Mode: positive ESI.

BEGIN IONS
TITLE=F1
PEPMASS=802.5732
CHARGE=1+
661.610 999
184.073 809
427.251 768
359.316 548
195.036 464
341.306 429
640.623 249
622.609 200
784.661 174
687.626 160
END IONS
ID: The ion is best explained as C47H81NO7P+. Observed at 538 s.
Assigned peaks: 622.609 C44H78O+• | 359.316 C21H43O4+ | 341.306 C21H41O3+ | 184.073 C5H15NO4P+

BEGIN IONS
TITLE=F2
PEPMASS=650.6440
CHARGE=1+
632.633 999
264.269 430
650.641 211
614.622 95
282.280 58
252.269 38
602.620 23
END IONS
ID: ceramide; Cer 18:1;O2/24:0; C42H83NO3; [M+H]+. Double-bond positions are not determined. Observed at 541 s.
Assigned peaks: 650.641 precursor | 632.633 C42H82NO2+ (H2O lost) | 614.622 C42H80NO+ (2 H2O lost) | 282.280 C18H36NO+ | 264.269 C18H34N+

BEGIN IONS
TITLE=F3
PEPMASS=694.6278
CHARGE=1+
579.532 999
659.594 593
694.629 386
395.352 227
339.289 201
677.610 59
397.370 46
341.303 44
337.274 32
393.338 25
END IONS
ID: Lipid: DG 18:1_22:1 (C43H80O5, [M+NH4]+). Observed at 542 s.
Assigned peaks: 694.629 precursor | 677.610 C43H81O5+ (NH3 lost) | 659.594 C43H79O4+ (H2O + NH3 lost) | 579.532 C37H71O4+ | 397.370 C25H49O3+ | 395.352 C25H47O3+ | 339.289 C21H39O3+

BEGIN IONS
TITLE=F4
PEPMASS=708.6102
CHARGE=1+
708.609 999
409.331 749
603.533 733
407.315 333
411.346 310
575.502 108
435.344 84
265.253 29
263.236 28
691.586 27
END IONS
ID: [M+NH4]+ of TG 40:2, C43H78O6 (rule-based lipid annotation). Observed at 542 s.
Assigned peaks: 708.609 precursor | 603.533 C39H71O4+ | 575.502 C37H67O4+ | 435.344 C27H47O4+ | 411.346 C25H47O4+ | 409.331 C25H45O4+ | 407.315 C25H43O4+

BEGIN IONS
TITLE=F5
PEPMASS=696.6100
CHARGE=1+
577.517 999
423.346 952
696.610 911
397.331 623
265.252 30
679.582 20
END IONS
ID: Ion C42H82NO6+, likely [M+NH4]+ of C42H78O6; structure open. Observed at 544 s.
Assigned peaks: 696.610 precursor | 577.517 C37H69O4+ | 423.346 C26H47O4+ | 397.331 C24H45O4+

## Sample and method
Species: Mus musculus
This injection: treatment: high-fat diet (54% kcal lard); method: QTOF positive mode; time: 36 weeks of age; material: sciatic nerve; strain: BTBR; genotype: ob/+ heterozygote
Study: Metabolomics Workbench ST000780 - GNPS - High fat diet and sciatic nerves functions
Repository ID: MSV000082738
